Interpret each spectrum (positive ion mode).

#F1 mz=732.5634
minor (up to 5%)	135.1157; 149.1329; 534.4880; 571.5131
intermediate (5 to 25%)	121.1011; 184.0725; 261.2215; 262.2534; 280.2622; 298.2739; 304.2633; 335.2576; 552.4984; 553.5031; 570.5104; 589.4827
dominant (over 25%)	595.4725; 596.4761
Ion C40H78NO10+, likely [M+H]+ of C40H77NO10; structure open. Elutes at 581 s.

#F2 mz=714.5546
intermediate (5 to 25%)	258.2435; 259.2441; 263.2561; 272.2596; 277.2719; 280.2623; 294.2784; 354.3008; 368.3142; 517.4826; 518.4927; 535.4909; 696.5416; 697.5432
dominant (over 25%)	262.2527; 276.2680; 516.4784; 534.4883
Ion C40H76NO9+, likely [M+H]+ of C40H75NO9; structure open. Likely class: Sphingolipids. Elutes at 592 s.

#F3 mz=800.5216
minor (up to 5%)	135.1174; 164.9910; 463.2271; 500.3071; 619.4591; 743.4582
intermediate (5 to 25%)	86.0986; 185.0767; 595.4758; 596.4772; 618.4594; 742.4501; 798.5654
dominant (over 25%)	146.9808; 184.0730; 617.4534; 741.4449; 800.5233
Composition C44H76NNaO8P+; not identified further. Likely class: Glycerophospholipids. Elutes at 599 s.

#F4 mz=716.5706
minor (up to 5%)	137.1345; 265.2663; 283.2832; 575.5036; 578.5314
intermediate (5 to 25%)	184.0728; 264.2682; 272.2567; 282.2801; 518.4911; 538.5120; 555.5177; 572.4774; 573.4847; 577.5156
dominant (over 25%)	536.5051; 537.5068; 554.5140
Composition C40H78NO9+; not identified further. Likely class: Sphingolipids. Elutes at 606 s.

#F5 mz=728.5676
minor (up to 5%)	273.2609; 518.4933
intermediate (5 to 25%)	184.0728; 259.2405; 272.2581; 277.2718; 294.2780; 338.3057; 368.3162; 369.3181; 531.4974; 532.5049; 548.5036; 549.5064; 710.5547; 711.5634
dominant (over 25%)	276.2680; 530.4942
Lipid HexCer 35:2;O3 (C41H77NO9, [M+H]+); chains and positions are not fixed. Elutes at 607 s.

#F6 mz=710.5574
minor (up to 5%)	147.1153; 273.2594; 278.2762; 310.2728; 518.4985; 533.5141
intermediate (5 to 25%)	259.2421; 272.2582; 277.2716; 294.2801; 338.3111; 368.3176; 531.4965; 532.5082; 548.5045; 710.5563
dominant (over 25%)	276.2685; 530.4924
Composition C41H76NO8+; not identified further. Likely class: Sphingolipids. Elutes at 609 s.

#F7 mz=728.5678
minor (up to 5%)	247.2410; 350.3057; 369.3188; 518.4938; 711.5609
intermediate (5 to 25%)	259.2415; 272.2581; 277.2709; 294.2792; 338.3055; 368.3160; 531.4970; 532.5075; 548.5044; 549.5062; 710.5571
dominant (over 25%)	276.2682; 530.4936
Lipid HexCer 35:2;O3 (C41H77NO9, [M+H]+); chains and positions are not fixed. Elutes at 610 s.

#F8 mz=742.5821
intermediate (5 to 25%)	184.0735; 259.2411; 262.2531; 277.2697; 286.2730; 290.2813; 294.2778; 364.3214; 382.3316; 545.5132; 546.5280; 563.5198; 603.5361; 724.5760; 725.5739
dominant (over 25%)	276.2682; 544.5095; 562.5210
Lipid HexCer 36:2;O3 (C42H79NO9, [M+H]+); chains and positions are not fixed. Elutes at 626 s.

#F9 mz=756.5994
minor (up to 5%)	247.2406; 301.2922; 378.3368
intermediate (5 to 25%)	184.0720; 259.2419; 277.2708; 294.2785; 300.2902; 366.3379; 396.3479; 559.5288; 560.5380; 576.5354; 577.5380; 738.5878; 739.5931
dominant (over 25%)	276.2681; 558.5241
Ion C43H82NO9+, likely [M+H]+ of C43H81NO9; structure open. Likely class: Sphingolipids. Elutes at 643 s.

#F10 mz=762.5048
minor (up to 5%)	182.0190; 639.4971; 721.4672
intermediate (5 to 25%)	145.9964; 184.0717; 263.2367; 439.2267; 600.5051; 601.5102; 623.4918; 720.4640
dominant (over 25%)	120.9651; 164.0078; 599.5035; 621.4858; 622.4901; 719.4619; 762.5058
Composition C41H74NNaO8P+; not identified further. Likely class: Glycerophospholipids. Elutes at 645 s.

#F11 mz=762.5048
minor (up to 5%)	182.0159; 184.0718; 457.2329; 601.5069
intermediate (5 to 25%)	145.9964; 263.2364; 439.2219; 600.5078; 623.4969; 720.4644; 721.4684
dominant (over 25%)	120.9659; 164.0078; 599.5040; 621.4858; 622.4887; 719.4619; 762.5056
Ion C41H74NNaO8P+, likely [M+Na]+ of C41H74NO8P; structure open. Likely class: Glycerophospholipids. Elutes at 647 s.

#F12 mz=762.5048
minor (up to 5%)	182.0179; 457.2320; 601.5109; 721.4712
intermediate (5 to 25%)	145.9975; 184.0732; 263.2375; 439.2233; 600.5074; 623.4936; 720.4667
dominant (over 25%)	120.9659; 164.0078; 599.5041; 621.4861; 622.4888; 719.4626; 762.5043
Composition C41H74NNaO8P+; not identified further. Likely class: Glycerophospholipids. Elutes at 650 s.

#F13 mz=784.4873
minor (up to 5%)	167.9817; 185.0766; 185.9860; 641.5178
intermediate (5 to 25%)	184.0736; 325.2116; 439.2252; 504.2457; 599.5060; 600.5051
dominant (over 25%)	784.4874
The ion is best explained as C45H71NO8P+. Elutes at 654 s.

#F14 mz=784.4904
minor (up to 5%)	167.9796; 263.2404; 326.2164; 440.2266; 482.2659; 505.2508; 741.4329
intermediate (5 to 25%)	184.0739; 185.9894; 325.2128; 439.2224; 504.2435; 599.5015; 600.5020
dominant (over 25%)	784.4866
Level 4: C45H71NO8P+. Elutes at 657 s.

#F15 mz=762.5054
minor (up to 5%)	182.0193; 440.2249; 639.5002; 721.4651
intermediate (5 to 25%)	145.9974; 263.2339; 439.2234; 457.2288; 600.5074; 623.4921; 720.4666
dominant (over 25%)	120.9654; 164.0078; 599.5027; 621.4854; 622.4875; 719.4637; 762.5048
Ion C41H74NNaO8P+, likely [M+Na]+ of C41H74NO8P; structure open. Likely class: Glycerophospholipids. Elutes at 678 s.

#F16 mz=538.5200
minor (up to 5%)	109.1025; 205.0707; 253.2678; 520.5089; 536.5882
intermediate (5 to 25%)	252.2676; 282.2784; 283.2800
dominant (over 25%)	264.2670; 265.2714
Level 3: Cer 18:1;O2/16:0 | C34H67NO3 | [M+H]+. Double-bond positions are not determined. Elutes at 684 s.

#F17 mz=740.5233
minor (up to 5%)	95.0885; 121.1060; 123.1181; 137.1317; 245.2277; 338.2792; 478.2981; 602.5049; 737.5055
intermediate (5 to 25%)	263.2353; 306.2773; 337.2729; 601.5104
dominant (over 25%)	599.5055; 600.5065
PE 36:4, C41H74NO8P, [M+H]+; phosphatidylethanolamine by its class-specific fragments. Only the total of carbons and double bonds is known. Elutes at 711 s.

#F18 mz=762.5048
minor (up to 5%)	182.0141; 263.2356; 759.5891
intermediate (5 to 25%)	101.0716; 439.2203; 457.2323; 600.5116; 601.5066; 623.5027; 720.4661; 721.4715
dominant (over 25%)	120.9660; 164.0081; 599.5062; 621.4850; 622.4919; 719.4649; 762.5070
Ion C41H74NNaO8P+, likely [M+Na]+ of C41H74NO8P; structure open. Likely class: Glycerophospholipids. Elutes at 713 s.

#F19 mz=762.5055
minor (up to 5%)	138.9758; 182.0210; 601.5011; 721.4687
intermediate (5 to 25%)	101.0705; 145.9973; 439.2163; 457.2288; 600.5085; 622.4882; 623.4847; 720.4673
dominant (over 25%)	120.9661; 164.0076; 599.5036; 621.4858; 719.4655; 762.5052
Ion C41H74NNaO8P+, likely [M+Na]+ of C41H74NO8P; structure open. Likely class: Glycerophospholipids. Elutes at 714 s.

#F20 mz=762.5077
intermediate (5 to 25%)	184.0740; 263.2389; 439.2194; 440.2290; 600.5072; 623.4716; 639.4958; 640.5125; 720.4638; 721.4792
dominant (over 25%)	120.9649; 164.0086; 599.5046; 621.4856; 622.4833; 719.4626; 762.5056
Composition C41H74NNaO8P+; not identified further. Likely class: Glycerophospholipids. Elutes at 781 s.

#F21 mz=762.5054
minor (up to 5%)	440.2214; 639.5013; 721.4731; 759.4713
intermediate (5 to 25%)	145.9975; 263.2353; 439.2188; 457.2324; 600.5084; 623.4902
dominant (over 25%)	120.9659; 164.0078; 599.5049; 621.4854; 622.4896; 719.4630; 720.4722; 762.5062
Ion C41H74NNaO8P+, likely [M+Na]+ of C41H74NO8P; structure open. Likely class: Glycerophospholipids. Elutes at 784 s.

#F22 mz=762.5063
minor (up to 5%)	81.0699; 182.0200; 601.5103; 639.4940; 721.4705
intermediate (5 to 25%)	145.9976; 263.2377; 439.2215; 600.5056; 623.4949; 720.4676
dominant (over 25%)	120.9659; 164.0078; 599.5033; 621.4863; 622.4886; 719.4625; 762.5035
Ion C41H74NNaO8P+, likely [M+Na]+ of C41H74NO8P; structure open. Likely class: Glycerophospholipids. Elutes at 785 s.

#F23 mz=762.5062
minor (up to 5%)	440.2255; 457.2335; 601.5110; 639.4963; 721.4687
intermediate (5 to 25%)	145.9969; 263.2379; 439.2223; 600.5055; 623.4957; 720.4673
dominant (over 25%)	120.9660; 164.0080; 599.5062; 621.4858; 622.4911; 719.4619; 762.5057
Ion C41H74NNaO8P+, likely [M+Na]+ of C41H74NO8P; structure open. Likely class: Glycerophospholipids. Elutes at 787 s.

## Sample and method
Source given for the study: food metagenome
Instrument: maXis
Preparation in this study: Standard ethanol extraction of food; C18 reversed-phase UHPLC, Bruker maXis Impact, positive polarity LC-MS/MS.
Material: Vegetable_curry
Extract: ethanol
Method: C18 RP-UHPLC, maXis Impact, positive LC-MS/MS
Project: GFOP - Food - Plate13 complex
Keywords: Global FoodOmics, GFOP, food, complex foods, metabolome, microbiome
